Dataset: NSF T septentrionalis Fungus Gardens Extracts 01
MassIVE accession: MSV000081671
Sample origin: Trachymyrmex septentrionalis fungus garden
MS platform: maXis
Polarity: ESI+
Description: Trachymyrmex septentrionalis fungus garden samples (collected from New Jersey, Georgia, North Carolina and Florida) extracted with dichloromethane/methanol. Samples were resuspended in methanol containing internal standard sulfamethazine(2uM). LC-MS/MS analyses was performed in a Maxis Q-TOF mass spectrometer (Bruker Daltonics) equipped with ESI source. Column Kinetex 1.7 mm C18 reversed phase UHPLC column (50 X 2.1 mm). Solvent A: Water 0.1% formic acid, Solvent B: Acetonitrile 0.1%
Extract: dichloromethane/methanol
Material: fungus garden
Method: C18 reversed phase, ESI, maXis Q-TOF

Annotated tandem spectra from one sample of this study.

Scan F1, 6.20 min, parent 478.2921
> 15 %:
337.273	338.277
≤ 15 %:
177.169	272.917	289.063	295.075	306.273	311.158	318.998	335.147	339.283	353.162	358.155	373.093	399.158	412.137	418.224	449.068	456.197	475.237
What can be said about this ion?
Lipid: LPE 18:2 (C23H44NO7P, [M+H]+).
Peak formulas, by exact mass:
  m/z 337.273 C21H37O3+

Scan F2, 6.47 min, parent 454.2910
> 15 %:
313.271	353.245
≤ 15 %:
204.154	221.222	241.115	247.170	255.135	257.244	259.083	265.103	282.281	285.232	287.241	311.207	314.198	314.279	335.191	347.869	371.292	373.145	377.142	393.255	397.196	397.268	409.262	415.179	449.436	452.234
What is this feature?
Lipid: LPE 16:0 (C21H44NO7P, [M+H]+).
Peak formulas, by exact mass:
  m/z 247.170 C16H23O2+
  m/z 255.135 C10H24O5P+
  m/z 353.245 C17H38O5P+

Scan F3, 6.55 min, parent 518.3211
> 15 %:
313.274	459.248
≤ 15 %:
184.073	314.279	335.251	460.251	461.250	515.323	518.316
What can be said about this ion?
[M+Na]+ of LPC 16:0 or its isomer PC O-16:0, C24H50NO7P. Confidence 0.93.
Peak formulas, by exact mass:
  m/z 313.274 C19H37O3+
  m/z 459.248 C21H41NaO7P+ (loss of C3H9N)
  m/z 518.316 C24H50NNaO7P+ (precursor)

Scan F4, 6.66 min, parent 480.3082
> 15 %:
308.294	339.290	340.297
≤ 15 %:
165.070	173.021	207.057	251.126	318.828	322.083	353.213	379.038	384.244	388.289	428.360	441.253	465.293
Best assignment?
Fragments are those of a lysophosphatidylethanolamine. Mass fits LPE 18:1, C23H46NO7P, as [M+H]+.
Peak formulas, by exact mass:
  m/z 165.070 C13H9+
  m/z 173.021 C3H10O6P+
  m/z 308.294 C20H38NO+
  m/z 339.290 C21H39O3+

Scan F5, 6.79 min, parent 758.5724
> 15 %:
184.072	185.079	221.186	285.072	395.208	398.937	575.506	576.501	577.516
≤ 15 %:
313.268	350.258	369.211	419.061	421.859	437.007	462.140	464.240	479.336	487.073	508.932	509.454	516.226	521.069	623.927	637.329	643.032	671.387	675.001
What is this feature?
Lipid: PC 34:2 (C42H80NO8P, [M+H]+). Only the total of carbons and double bonds is known.
Peak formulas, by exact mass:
  m/z 184.072 C9H12O4+•
  m/z 285.072 C9H18O8P+
  m/z 464.240 C21H39NO8P+
  m/z 509.454 C32H61O4+
  m/z 575.506 C40H65NO+•
  m/z 577.516 C37H69O4+
